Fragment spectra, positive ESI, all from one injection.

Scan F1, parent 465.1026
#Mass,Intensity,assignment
69.0342,4,C4H5O+
85.0290,10,C4H5O2+
137.0233,4,C7H5O3+
153.0182,5,C7H5O4+
229.0495,5,C13H9O4+
257.0443,3,C14H9O5+
303.0496,100,C15H11O7+ (loss of C6H10O5)
304.0529,5,
Result: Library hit: Hyperoside; C21H20O12; [M+H]+; O=c1c(OC2OC(CO)C(O)C(O)C2O)c(-c2ccc(O)c(O)c2)oc2cc(O)cc(O)c12. Ambiguous: Isoquercitroside (O=c1c(OC2OC(C(O)CO)C(O)C2O)c(-c2ccc(O)c(O)c2)oc2cc(O)cc(O)c12) fits too. Energy setting: 27.5.

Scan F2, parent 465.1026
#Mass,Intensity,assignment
69.0343,4,C4H5O+
85.0290,9,C4H5O2+
97.0290,4,C5H5O2+
137.0234,4,C7H5O3+
153.0183,5,C7H5O4+
229.0495,5,C13H9O4+
257.0443,4,C14H9O5+
303.0497,100,C15H11O7+ (loss of C6H10O5)
304.0532,4,
Result: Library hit: Hyperoside; C21H20O12; [M+H]+; O=c1c(OC2OC(CO)C(O)C(O)C2O)c(-c2ccc(O)c(O)c2)oc2cc(O)cc(O)c12. The isomer Isoquercitroside (O=c1c(OC2OC(C(O)CO)C(O)C2O)c(-c2ccc(O)c(O)c2)oc2cc(O)cc(O)c12) fits about as well. Class: Flavonoids. Energy setting: 27.5.

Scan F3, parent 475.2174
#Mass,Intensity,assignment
69.0342,13,C4H5O+
81.0705,17,C6H9+
85.0290,25,C4H5O2+
87.0082,14,C3H3O3+
93.0704,17,C7H9+
95.0859,17,C7H11+
105.0702,13,C8H9+
127.0389,13,C6H7O3+
133.1010,17,C10H13+
147.1167,12,C11H15+
151.1116,100,C10H15O+
165.1273,19,C11H17O+
209.1535,34,C13H21O2+
227.1639,34,C13H23O3+
Result: The ion is C22H35O11+. Energy setting: 27.5.

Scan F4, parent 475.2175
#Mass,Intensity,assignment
69.0342,31,C4H5O+
81.0705,28,C6H9+
85.0290,60,C4H5O2+
95.0497,30,C6H7O+
105.0702,34,C8H9+
109.0652,49,C7H9O+
121.1015,31,C9H13+
133.1012,100,C10H13+
147.1168,38,C11H15+
151.0390,66,C8H7O3+
173.1324,52,C13H17+
191.1430,79,C13H19O+
209.1535,87,C13H21O2+
227.1640,67,C13H23O3+
Result: The ion is C22H35O11+. Energy setting: 27.5.

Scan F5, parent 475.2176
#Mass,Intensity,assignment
69.0342,33,C4H5O+
85.0290,58,C4H5O2+
87.0082,33,C3H3O3+
95.0496,82,C6H7O+
97.0653,37,C6H9O+
109.0652,62,C7H9O+
127.0390,33,C6H7O3+
133.1012,61,C10H13+
147.1169,34,C11H15+
153.0910,45,C9H13O2+
173.1326,30,C13H17+
191.1428,48,C13H19O+
209.1536,100,C13H21O2+
227.1637,82,C13H23O3+
Result: The ion is C22H35O11+. Energy setting: 27.5.

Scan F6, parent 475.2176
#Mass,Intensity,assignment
69.0343,8,C4H5O+
85.0290,15,C4H5O2+
95.0497,20,C6H7O+
97.0652,9,C6H9O+
109.0652,11,C7H9O+
121.1014,10,C9H13+
133.1013,20,C10H13+
147.1169,12,C11H15+
151.0390,100,C8H7O3+
153.0910,12,C9H13O2+
173.1324,9,C13H17+
191.1428,22,C13H19O+
209.1535,38,C13H21O2+
227.1640,38,C13H23O3+
Result: The ion is C22H35O11+. Energy setting: 27.5.

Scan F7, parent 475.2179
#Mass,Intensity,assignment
69.0343,29,C4H5O+
85.0291,49,C4H5O2+
95.0496,68,C6H7O+
97.0654,29,C6H9O+
105.0702,28,C8H9+
109.0651,46,C7H9O+
121.1015,25,C9H13+
127.0391,27,C6H7O3+
133.1012,56,C10H13+
147.1166,31,C11H15+
153.0909,39,C9H13O2+
191.1431,49,C13H19O+
209.1536,100,C13H21O2+
227.1640,70,C13H23O3+
Result: The ion is C22H35O11+. Energy setting: 27.5.

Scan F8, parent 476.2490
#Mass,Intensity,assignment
67.0550,7,C5H7+
69.0707,6,C5H9+
81.0707,6,C6H9+
91.0549,7,C7H7+
95.0861,20,C7H11+
105.0702,13,C8H9+
109.1015,26,C8H13+
119.0857,43,C9H11+
133.1013,54,C10H13+
135.1169,8,C10H15+
137.0962,8,C9H13O+
147.1167,13,C11H15+
175.1482,100,C13H19+
193.1588,27,C13H21O+
Result: Ion C22H38NO10+, likely [M+NH4]+ of C22H34O10; structure open. Energy setting: 27.5.
Structure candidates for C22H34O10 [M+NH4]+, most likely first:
- CC1=CC(=O)CC(C)(C)C1CCC(C)OC1OC(COC(=O)CC(=O)O)C(O)C(O)C1O, p=0.26
- none of these, p=0.74

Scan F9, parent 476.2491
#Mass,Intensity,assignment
85.0290,16,C4H5O2+
87.0081,8,C3H3O3+
93.0703,11,C7H9+
97.0287,8,C5H5O2+
105.0185,11,C3H5O4+
105.0702,14,C8H9+
107.0858,26,C8H11+
109.1014,8,C8H13+
119.0857,25,C9H11+
127.0391,11,C6H7O3+
133.1011,36,C10H13+
135.1168,52,C10H15+
175.1480,100,C13H19+
193.1588,12,C13H21O+
Result: Ion C22H38NO10+, likely [M+NH4]+ of C22H34O10; structure open. Likely class: Prenol lipids. Energy setting: 27.5.

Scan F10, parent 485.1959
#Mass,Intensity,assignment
55.0551,17,C4H7+
67.0550,10,C5H7+
81.0705,12,C6H9+
83.0498,55,C5H7O+
134.9818,25,
199.0753,13,C13H11O2+
225.0911,15,C15H13O2+
227.1065,14,C15H15O2+
238.0988,16,C16H14O2+•
243.1015,21,C15H15O3+
255.1015,100,C16H15O3+
351.2892,10,
403.1550,10,C25H23O5+ (loss of C5H6O)
467.1853,29,C30H27O5+ (loss of H2O)
Result: The ion is C30H29O6+. Energy setting: 27.5.

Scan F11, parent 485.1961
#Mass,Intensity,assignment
55.0551,21,C4H7+
83.0498,94,C5H7O+
145.0649,10,C10H9O+
161.0595,11,C10H9O2+
185.0963,11,C13H13O+
199.0751,14,C13H11O2+
212.0829,14,C14H12O2+•
213.0900,13,
225.0909,48,C15H13O2+
227.1063,13,C15H15O2+
238.0988,10,C16H14O2+•
243.1015,26,C15H15O3+
255.1014,100,C16H15O3+
467.1851,85,C30H27O5+ (loss of H2O)
Result: The ion is C30H29O6+. Energy setting: 27.5.

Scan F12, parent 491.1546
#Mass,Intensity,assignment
69.0342,4,
85.0292,3,
154.0779,3,
169.1013,6,C13H13+
182.0724,5,
197.0961,12,C14H13O+
215.1068,5,C14H15O2+
225.0908,6,C15H13O2+
243.1014,100,C15H15O3+
244.1050,4,
447.1647,3,
491.1540,15,precursor
Result: The ion is C24H27O11+. Energy setting: 27.5.

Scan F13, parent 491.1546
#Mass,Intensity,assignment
69.0342,11,C4H5O+
81.0341,10,C5H5O+
85.0290,14,C4H5O2+
87.0081,6,C3H3O3+
109.0288,9,C6H5O2+
127.0391,10,C6H7O3+
161.0596,6,C10H9O2+
175.0752,7,C11H11O2+
200.0832,6,
201.0907,8,C13H13O2+
215.1065,18,C14H15O2+
243.1014,100,C15H15O3+
447.1645,18,C23H27O9+ (loss of CO2)
491.1543,20,precursor
Result: The ion is C24H27O11+. Energy setting: 27.5.

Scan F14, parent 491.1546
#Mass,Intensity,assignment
69.0342,4,
85.0292,3,
154.0779,3,
169.1013,6,C13H13+
182.0724,5,
197.0961,12,C14H13O+
215.1068,5,C14H15O2+
225.0908,6,C15H13O2+
243.1014,100,C15H15O3+
244.1050,4,
447.1647,3,
491.1540,15,precursor
Result: The ion is C24H27O11+. Energy setting: 27.5.

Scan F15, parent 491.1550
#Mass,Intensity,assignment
69.0343,9,C4H5O+
81.0341,7,C5H5O+
85.0290,13,C4H5O2+
87.0083,5,C3H3O3+
109.0287,7,C6H5O2+
127.0391,10,C6H7O3+
175.0752,6,C11H11O2+
201.0909,6,C13H13O2+
215.1065,17,C14H15O2+
228.0778,9,
243.1015,100,C15H15O3+
285.1124,8,C17H17O4+
447.1646,17,C23H27O9+ (loss of CO2)
491.1521,18,precursor
Result: The ion is C24H27O11+. Energy setting: 27.5.

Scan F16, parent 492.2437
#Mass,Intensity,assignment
85.0291,47,C4H5O2+
97.0653,28,C6H9O+
109.0651,41,C7H9O+
119.0855,27,C9H11+
127.0391,26,C6H7O3+
133.1012,67,C10H13+
145.0285,52,C9H5O2+
147.1168,29,C11H15+
175.1479,43,C13H19+
177.0545,100,C10H9O3+
191.1430,48,C13H19O+
209.1535,95,C13H21O2+
227.1640,79,C13H23O3+
244.1048,39,
Result: Ion C22H38NO11+, likely [M+NH4]+ of C22H34O11; structure open. Energy setting: 27.5.

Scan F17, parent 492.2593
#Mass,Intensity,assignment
69.0342,9,C4H5O+
86.0606,31,C4H8NO+
87.0446,29,C4H7O2+
96.0449,90,C5H6NO+
98.0605,26,C5H8NO+
136.0757,12,C8H10NO+
150.0914,13,C9H12NO+
164.0705,25,C9H10NO2+
178.0862,25,C10H12NO2+
182.0812,100,C9H12NO3+
206.0814,11,C11H12NO3+
414.2272,50,C24H32NO5+ (loss of C2H6O3)
432.2378,64,C24H34NO6+ (loss of C2H4O2)
492.2588,13,precursor
Result: The ion is C26H38NO8+. Energy setting: 27.5.

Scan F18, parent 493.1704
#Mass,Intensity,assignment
69.0342,4,
108.0207,4,
117.0338,5,C8H5O+
145.0284,12,C9H5O2+
151.0391,100,C8H7O3+
161.0599,8,C10H9O2+
163.0390,12,C9H7O3+
177.0546,18,C10H9O3+
199.1120,8,C14H15O+
225.0912,7,C15H13O2+
227.1062,4,C15H15O2+
243.1014,7,C15H15O3+
245.1172,16,C15H17O3+
493.1697,7,precursor
Result: The ion is best explained as C24H29O11+. Energy setting: 27.5.

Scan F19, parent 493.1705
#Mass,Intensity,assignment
215.0702,6,C13H11O3+
245.1171,100,C15H17O3+
246.1207,4,
449.1806,6,C23H29O9+ (loss of CO2)
493.1696,10,precursor
Result: The ion is C24H29O11+. Energy setting: 27.5.

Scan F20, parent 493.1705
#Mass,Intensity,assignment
69.0343,23,C4H5O+
81.0341,17,C5H5O+
85.0290,27,C4H5O2+
97.0288,14,C5H5O2+
109.0287,19,C6H5O2+
127.0390,18,C6H7O3+
145.0647,21,C10H9O+
166.0781,16,C13H10+•
199.1115,37,C14H15O+
212.0829,23,C14H12O2+•
225.0910,22,C15H13O2+
227.1065,100,C15H15O2+
245.1169,83,C15H17O3+
493.1666,26,precursor
Result: The ion is C24H29O11+. Energy setting: 27.5.

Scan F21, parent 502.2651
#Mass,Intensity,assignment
81.0707,10,C6H9+
85.0289,19,C4H5O2+
87.0084,10,C3H3O3+
97.0288,11,C5H5O2+
105.0188,20,C3H5O4+
105.0703,15,C8H9+
107.0860,10,C8H11+
127.0390,15,C6H7O3+
131.0855,12,C10H11+
145.0496,11,C6H9O4+
145.1012,49,C11H13+
159.1167,25,C12H15+
173.1325,15,C13H17+
201.1638,100,C15H21+
Result: Ion C24H40NO10+, likely [M+NH4]+ of C24H36O10; structure open. Likely class: Prenol lipids. Energy setting: 27.5.

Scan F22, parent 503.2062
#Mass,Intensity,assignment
83.0499,14,C5H7O+
109.0287,42,C6H5O2+
159.0802,16,C11H11O+
175.0755,8,C11H11O2+
187.0754,7,C12H11O2+
188.0830,11,C12H12O2+•
199.0753,68,C13H11O2+
201.0911,10,C13H13O2+
213.0918,8,C14H13O2+
225.0909,9,C15H13O2+
255.1005,9,
283.1115,7,C21H15O+
411.1587,72,C27H23O4+ (loss of C3H8O3)
429.1695,100,C27H25O5+ (loss of C3H6O2)
Result: The ion is C30H31O7+. Energy setting: 27.5.

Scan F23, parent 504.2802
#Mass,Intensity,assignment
81.0705,33,C6H9+
85.0291,46,C4H5O2+
87.0084,20,C3H3O3+
95.0860,24,C7H11+
97.0290,31,C5H5O2+
105.0187,47,C3H5O4+
105.0703,30,C8H9+
109.1016,19,C8H13+
119.0857,38,C9H11+
127.0389,40,C6H7O3+
133.1011,24,C10H13+
145.0495,28,C6H9O4+
147.1168,26,C11H15+
203.1795,100,C15H23+
Result: Ion C24H42NO10+, likely [M+NH4]+ of C24H38O10; structure open. Likely class: Prenol lipids. Energy setting: 27.5.

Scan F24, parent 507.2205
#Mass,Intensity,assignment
70.0394,2,
70.0429,2,
83.0501,2,C5H7O+
85.0292,4,C4H5O2+
93.0705,2,
145.1010,2,
177.0552,3,C10H9O3+
203.0533,3,C6H12NaO6+
245.0623,6,
259.1674,2,
289.0529,51,C9H14NaO9+
463.2319,11,C23H36NaO8+ (loss of CO2)
489.2122,8,
507.2213,100,precursor
Result: Ion C24H36NaO10+, likely [M+Na]+ of C24H36O10; structure open. Likely class: Prenol lipids. Energy setting: 27.5.

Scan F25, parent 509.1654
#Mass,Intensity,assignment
159.0804,12,C11H11O+
187.0754,16,C12H11O2+
188.0825,5,
215.1066,19,C14H15O2+
243.1015,50,C15H15O3+
261.1121,100,C15H17O4+
262.1157,4,
289.0518,3,
Result: Ion C24H29O12+, likely [M+H]+ of C24H28O12; structure open. Energy setting: 27.5.

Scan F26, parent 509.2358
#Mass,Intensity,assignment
243.1016,5,C15H15O3+
245.0628,8,C8H14NaO7+
261.1117,13,C15H17O4+
287.0368,17,C9H12NaO9+
289.0527,100,C9H14NaO9+
465.2472,9,C23H38NaO8+ (loss of CO2)
509.2354,96,precursor
Result: Ion C24H38NaO10+, likely [M+Na]+ of C24H38O10; structure open. Energy setting: 27.5.

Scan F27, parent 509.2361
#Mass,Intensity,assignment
147.1163,3,C11H15+
203.0531,2,C6H12NaO6+
227.0529,5,C8H12NaO6+
243.1013,5,C15H15O3+
245.0637,9,C8H14NaO7+
261.1129,8,C15H17O4+
271.0436,4,C9H12NaO8+
289.0529,50,C9H14NaO9+
289.0846,3,
447.2388,3,
465.2449,20,
491.2253,38,C24H36NaO9+ (loss of H2O)
492.2319,3,
509.2353,100,precursor
Result: Ion C24H38NaO10+, likely [M+Na]+ of C24H38O10; structure open. Energy setting: 27.5.

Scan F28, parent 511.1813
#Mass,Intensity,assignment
175.0753,4,
176.0833,3,
204.0778,4,
205.0859,3,
215.0701,6,C13H11O3+
245.1172,23,C15H17O3+
263.1276,100,C15H19O4+
Result: The ion is C24H31O12+. Energy setting: 27.5.

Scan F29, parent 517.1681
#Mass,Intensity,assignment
269.1139,7,
297.1089,5,
349.1250,7,
391.1358,9,C18H24NaO8+ (loss of C6H6O3)
431.1672,16,C21H28NaO8+ (loss of C3H2O3)
435.1268,6,C19H24NaO10+ (loss of C5H6O)
473.1780,71,C23H30NaO9+ (loss of CO2)
474.1825,4,
517.1676,100,precursor
Result: Ion C24H30NaO11+, likely [M+Na]+ of C24H30O11; structure open. Energy setting: 27.5.

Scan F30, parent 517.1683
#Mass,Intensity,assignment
269.1148,22,C15H18NaO3+
297.1095,2,C16H18NaO4+
431.1673,9,C21H28NaO8+ (loss of C3H2O3)
473.1783,62,C23H30NaO9+ (loss of CO2)
474.1821,4,
517.1680,100,precursor
Result: Ion C24H30NaO11+, likely [M+Na]+ of C24H30O11; structure open. Energy setting: 27.5.

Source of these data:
Species named by the depositors: Leonurus japonicus
Acquired on: Q Exactive
Dataset: Reference metabolome of Leonurus japonicus, several tissues, redundant spectra removed
